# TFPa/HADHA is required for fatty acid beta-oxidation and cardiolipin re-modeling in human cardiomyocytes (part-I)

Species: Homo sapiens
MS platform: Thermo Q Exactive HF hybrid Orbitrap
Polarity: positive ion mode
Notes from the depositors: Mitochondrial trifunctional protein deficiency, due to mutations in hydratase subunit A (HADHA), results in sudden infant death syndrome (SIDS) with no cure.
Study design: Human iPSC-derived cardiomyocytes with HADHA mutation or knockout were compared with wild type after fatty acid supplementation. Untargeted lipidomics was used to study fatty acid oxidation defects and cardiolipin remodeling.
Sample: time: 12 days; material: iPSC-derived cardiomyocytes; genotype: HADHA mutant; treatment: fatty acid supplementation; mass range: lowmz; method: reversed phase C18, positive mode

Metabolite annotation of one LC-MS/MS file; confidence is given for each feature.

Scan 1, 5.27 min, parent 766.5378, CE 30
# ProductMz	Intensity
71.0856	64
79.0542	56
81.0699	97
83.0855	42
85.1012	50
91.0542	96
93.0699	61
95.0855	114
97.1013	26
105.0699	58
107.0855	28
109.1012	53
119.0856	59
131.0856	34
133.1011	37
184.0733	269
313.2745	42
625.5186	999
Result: Composition C43H77NO8P+; not identified further. Likely class: Glycerophospholipids.
Peaks: 71.0856 C5H11+; 79.0542 C6H7+; 81.0699 C6H9+; 83.0855 C6H11+; 85.1012 C6H13+; 91.0542 C7H7+; 93.0699 C7H9+; 95.0855 C7H11+; 105.0699 C8H9+; 109.1012 C8H13+; 119.0856 C9H11+; 184.0733 C5H15NO4P+; 313.2745 C19H37O3+; 625.5186 C41H69O4+

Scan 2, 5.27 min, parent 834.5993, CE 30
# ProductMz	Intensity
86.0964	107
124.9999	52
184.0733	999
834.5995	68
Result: C48H85NO8P+; most likely C48H84NO8P as [M+H]+. No structure assigned. Likely class: Glycerophospholipids.
Peaks: 86.0964 C5H12N+; 124.9999 C2H6O4P+; 184.0733 C5H15NO4P+; 834.5995 C48H85NO8P+ precursor

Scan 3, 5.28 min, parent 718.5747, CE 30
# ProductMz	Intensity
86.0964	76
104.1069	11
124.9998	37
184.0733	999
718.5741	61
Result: C40H81NO7P+; most likely C40H80NO7P as [M+H]+. No structure assigned. Likely class: Glycerophospholipids.
Peaks: 86.0964 C5H12N+; 184.0733 C5H15NO4P+; 718.5741 C40H81NO7P+ precursor

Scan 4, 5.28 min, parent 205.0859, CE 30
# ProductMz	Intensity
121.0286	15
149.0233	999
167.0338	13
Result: Composition C12H13O3+; not identified further.
Peaks: 149.0233 C8H5O3+ (C4H8 lost)

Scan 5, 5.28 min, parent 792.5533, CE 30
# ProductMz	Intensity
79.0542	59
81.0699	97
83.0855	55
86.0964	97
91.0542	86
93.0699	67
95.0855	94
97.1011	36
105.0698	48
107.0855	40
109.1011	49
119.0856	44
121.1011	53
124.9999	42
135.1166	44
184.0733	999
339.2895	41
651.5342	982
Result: Composition C45H79NO8P+; not identified further. Likely class: Glycerophospholipids.
Peaks: 79.0542 C6H7+; 81.0699 C6H9+; 83.0855 C6H11+; 86.0964 C5H12N+; 91.0542 C7H7+; 93.0699 C7H9+; 95.0855 C7H11+; 105.0698 C8H9+; 109.1011 C8H13+; 119.0856 C9H11+; 121.1011 C9H13+; 124.9999 C2H6O4P+; 135.1166 C10H15+; 184.0733 C5H15NO4P+; 339.2895 C21H39O3+; 651.5342 C43H71O4+

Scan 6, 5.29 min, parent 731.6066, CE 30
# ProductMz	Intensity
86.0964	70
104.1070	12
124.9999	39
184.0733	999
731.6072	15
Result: Composition C41H84N2O6P+; not identified further.
Peaks: 86.0964 C5H12N+; 184.0733 C5H15NO4P+; 731.6072 C41H84N2O6P+ precursor

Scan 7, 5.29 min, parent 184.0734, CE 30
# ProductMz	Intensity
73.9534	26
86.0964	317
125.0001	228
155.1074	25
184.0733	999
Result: Composition C5H15NO4P+; not identified further. Possibly formed in the source.
Peaks: 86.0964 C5H12N+ (H3PO4 lost); 125.0001 C2H6O4P+ (C3H9N lost); 184.0733 C5H15NO4P+ precursor

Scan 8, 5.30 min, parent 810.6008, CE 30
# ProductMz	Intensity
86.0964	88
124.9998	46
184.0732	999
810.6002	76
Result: C46H85NO8P+; most likely C46H84NO8P as [M+H]+. No structure assigned. Likely class: Glycerophospholipids.
Peaks: 86.0964 C5H12N+; 124.9998 C2H6O4P+; 184.0732 C5H15NO4P+; 810.6002 C46H85NO8P+ precursor

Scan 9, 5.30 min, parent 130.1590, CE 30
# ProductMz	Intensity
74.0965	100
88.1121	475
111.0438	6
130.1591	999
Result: Composition C8H20N+; not identified further. Likely class: Organonitrogen compounds.
Peaks: 74.0965 C4H12N+ (C4H8 lost); 88.1121 C5H14N+ (C3H6 lost); 130.1591 C8H20N+ precursor

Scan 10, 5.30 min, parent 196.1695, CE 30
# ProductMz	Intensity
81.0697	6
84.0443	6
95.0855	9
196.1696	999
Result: Composition C12H22NO+; not identified further.
Peaks: 81.0697 C6H9+; 84.0443 C4H6NO+; 95.0855 C7H11+; 196.1696 C12H22NO+ precursor

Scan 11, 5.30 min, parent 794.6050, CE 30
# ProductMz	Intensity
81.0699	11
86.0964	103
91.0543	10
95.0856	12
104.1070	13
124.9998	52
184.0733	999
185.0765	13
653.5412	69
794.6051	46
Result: Level 3: PC O-38:5 | C46H84NO7P | [M+H]+. Only the total of carbons and double bonds is known.
Peaks: 86.0964 C5H12N+; 124.9998 C2H6O4P+; 184.0733 C5H15NO4P+; 794.6051 C46H85NO7P+ precursor

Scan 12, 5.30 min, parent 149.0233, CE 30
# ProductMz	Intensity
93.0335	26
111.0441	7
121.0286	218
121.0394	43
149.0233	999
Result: Composition C8H5O3+; not identified further.
Peaks: 93.0335 C6H5O+ (C2O2 lost); 121.0286 C7H5O2+ (CO lost); 149.0233 C8H5O3+ precursor

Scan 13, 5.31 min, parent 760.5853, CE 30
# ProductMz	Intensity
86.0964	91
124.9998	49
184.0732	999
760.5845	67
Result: C42H83NO8P+; most likely C42H82NO8P as [M+H]+. No structure assigned. Likely class: Glycerophospholipids.
Peaks: 86.0964 C5H12N+; 124.9998 C2H6O4P+; 184.0732 C5H15NO4P+; 760.5845 C42H83NO8P+ precursor

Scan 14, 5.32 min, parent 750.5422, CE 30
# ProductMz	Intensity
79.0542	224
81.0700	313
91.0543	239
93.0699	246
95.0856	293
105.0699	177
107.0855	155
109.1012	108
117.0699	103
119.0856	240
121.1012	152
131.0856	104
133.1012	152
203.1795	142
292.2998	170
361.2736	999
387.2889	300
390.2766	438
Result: Lipid PE O-38:6 (C43H76NO7P, [M+H]+); chains and positions are not fixed.
Peaks: 79.0542 C6H7+; 81.0700 C6H9+; 91.0543 C7H7+; 93.0699 C7H9+; 95.0856 C7H11+; 105.0699 C8H9+; 107.0855 C8H11+; 109.1012 C8H13+; 117.0699 C9H9+; 119.0856 C9H11+; 121.1012 C9H13+; 131.0856 C10H11+; 133.1012 C10H13+; 203.1795 C15H23+; 292.2998 C20H38N+; 361.2736 C23H37O3+; 387.2889 C25H39O3+; 390.2766 C20H41NO4P+

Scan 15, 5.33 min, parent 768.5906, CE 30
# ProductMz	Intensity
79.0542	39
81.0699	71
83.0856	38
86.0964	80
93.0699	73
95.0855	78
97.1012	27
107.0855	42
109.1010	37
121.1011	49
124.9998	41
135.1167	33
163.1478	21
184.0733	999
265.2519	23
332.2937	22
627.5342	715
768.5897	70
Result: C44H83NO7P+; most likely C44H82NO7P as [M+H]+. No structure assigned. Likely class: Glycerophospholipids.
Peaks: 81.0699 C6H9+; 86.0964 C5H12N+; 93.0699 C7H9+; 95.0855 C7H11+; 107.0855 C8H11+; 121.1011 C9H13+; 124.9998 C2H6O4P+; 184.0733 C5H15NO4P+; 627.5342 C41H71O4+; 768.5897 C44H83NO7P+ precursor

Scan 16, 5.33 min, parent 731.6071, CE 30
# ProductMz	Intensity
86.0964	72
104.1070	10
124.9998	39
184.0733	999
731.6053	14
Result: Composition C41H84N2O6P+; not identified further.
Peaks: 86.0964 C5H12N+; 184.0733 C5H15NO4P+; 731.6053 C41H84N2O6P+ precursor

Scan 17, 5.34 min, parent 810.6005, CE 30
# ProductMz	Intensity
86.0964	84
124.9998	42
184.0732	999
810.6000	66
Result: C46H85NO8P+; most likely C46H84NO8P as [M+H]+. No structure assigned. Likely class: Glycerophospholipids.
Peaks: 86.0964 C5H12N+; 124.9998 C2H6O4P+; 184.0732 C5H15NO4P+; 810.6000 C46H85NO8P+ precursor

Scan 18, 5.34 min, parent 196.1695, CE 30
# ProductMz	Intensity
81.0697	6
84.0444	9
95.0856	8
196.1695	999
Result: Composition C12H22NO+; not identified further.
Peaks: 81.0697 C6H9+; 84.0444 C4H6NO+; 95.0856 C7H11+; 196.1695 C12H22NO+ precursor

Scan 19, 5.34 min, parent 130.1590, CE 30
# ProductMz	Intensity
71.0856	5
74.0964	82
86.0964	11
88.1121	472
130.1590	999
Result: Composition C8H20N+; not identified further. Likely class: Organonitrogen compounds.
Peaks: 74.0964 C4H12N+ (C4H8 lost); 88.1121 C5H14N+ (C3H6 lost); 130.1590 C8H20N+ precursor

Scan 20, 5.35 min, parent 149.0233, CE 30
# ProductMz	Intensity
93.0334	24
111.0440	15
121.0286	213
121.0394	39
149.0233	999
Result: Composition C8H5O3+; not identified further. Possibly formed in the source.
Peaks: 93.0334 C6H5O+ (C2O2 lost); 121.0286 C7H5O2+ (CO lost); 149.0233 C8H5O3+ precursor

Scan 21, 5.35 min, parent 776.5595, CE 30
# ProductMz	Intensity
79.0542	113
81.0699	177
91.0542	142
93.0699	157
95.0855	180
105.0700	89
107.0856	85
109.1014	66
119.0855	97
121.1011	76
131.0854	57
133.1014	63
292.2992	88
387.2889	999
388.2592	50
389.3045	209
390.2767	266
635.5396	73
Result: C45H79NO7P+; most likely C45H78NO7P as [M+H]+. No structure assigned. Likely class: Glycerophospholipids.
Peaks: 79.0542 C6H7+; 81.0699 C6H9+; 91.0542 C7H7+; 93.0699 C7H9+; 95.0855 C7H11+; 105.0700 C8H9+; 107.0856 C8H11+; 109.1014 C8H13+; 119.0855 C9H11+; 121.1011 C9H13+; 131.0854 C10H11+; 133.1014 C10H13+; 292.2992 C20H38N+; 387.2889 C25H39O3+; 389.3045 C25H41O3+; 390.2767 C20H41NO4P+; 635.5396 C43H71O3+

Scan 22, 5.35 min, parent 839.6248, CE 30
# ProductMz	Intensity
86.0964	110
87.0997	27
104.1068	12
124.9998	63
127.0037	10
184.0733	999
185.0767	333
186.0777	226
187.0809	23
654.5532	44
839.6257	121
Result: Not annotated.

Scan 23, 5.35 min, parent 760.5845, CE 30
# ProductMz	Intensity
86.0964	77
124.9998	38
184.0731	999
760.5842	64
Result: C42H83NO8P+; most likely C42H82NO8P as [M+H]+. No structure assigned. Likely class: Glycerophospholipids.
Peaks: 86.0964 C5H12N+; 184.0731 C5H15NO4P+; 760.5842 C42H83NO8P+ precursor

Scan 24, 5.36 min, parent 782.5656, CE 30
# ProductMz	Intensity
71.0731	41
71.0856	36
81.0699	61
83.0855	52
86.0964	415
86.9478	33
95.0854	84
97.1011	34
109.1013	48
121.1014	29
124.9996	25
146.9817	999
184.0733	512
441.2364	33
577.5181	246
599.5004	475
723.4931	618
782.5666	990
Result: Lipid PC 34:1 (C42H82NO8P, [M+Na]+); chains and positions are not fixed.
Peaks: 81.0699 C6H9+; 83.0855 C6H11+; 86.0964 C5H12N+; 95.0854 C7H11+; 109.1013 C8H13+; 146.9817 C2H5NaO4P+; 599.5004 C37H68NaO4+; 723.4931 C39H73NaO8P+ (C3H9N lost); 782.5666 C42H82NNaO8P+ precursor

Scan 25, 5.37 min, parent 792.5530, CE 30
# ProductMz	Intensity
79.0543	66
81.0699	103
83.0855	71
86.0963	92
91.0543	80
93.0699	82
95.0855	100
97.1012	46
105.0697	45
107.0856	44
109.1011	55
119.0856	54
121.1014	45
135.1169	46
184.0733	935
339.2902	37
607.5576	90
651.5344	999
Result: Composition C45H79NO8P+; not identified further. Likely class: Glycerophospholipids.
Peaks: 79.0543 C6H7+; 81.0699 C6H9+; 83.0855 C6H11+; 86.0963 C5H12N+; 91.0543 C7H7+; 93.0699 C7H9+; 95.0855 C7H11+; 97.1012 C7H13+; 105.0697 C8H9+; 107.0856 C8H11+; 109.1011 C8H13+; 119.0856 C9H11+; 121.1014 C9H13+; 135.1169 C10H15+; 184.0733 C5H15NO4P+; 651.5344 C43H71O4+

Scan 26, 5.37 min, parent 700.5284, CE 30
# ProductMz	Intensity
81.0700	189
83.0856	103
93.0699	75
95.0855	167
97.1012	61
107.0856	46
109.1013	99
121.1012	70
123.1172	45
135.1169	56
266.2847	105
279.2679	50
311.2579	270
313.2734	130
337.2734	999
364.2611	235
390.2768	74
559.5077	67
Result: Tentative: PE O-34:3 (C39H74NO7P, [M+H]+). Belongs to ether phosphatidylethanolamine.
Peaks: 93.0699 C7H9+; 95.0855 C7H11+; 97.1012 C7H13+; 107.0856 C8H11+; 109.1013 C8H13+; 121.1012 C9H13+; 123.1172 C9H15+; 135.1169 C10H15+; 266.2847 C18H36N+; 311.2579 C19H35O3+; 313.2734 C19H37O3+; 337.2734 C21H37O3+; 364.2611 C18H39NO4P+

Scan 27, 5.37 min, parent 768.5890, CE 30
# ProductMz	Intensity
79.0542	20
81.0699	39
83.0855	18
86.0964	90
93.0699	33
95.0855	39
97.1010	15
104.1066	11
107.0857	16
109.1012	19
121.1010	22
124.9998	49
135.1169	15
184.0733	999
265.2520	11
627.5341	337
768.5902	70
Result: Lipid: PC O-36:4 (C44H82NO7P, [M+H]+). Sum composition; the individual chains are not resolved.
Peaks: 86.0964 C5H12N+; 124.9998 C2H6O4P+; 184.0733 C5H15NO4P+; 627.5341 C41H71O4+; 768.5902 C44H83NO7P+ precursor

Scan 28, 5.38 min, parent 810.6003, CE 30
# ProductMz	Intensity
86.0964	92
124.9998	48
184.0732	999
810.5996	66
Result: C46H85NO8P+; most likely C46H84NO8P as [M+H]+. No structure assigned. Likely class: Glycerophospholipids.
Peaks: 86.0964 C5H12N+; 124.9998 C2H6O4P+; 184.0732 C5H15NO4P+; 810.5996 C46H85NO8P+ precursor

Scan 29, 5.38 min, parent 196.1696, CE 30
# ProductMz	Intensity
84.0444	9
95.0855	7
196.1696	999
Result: Composition C12H22NO+; not identified further.
Peaks: 84.0444 C4H6NO+; 95.0855 C7H11+; 196.1696 C12H22NO+ precursor
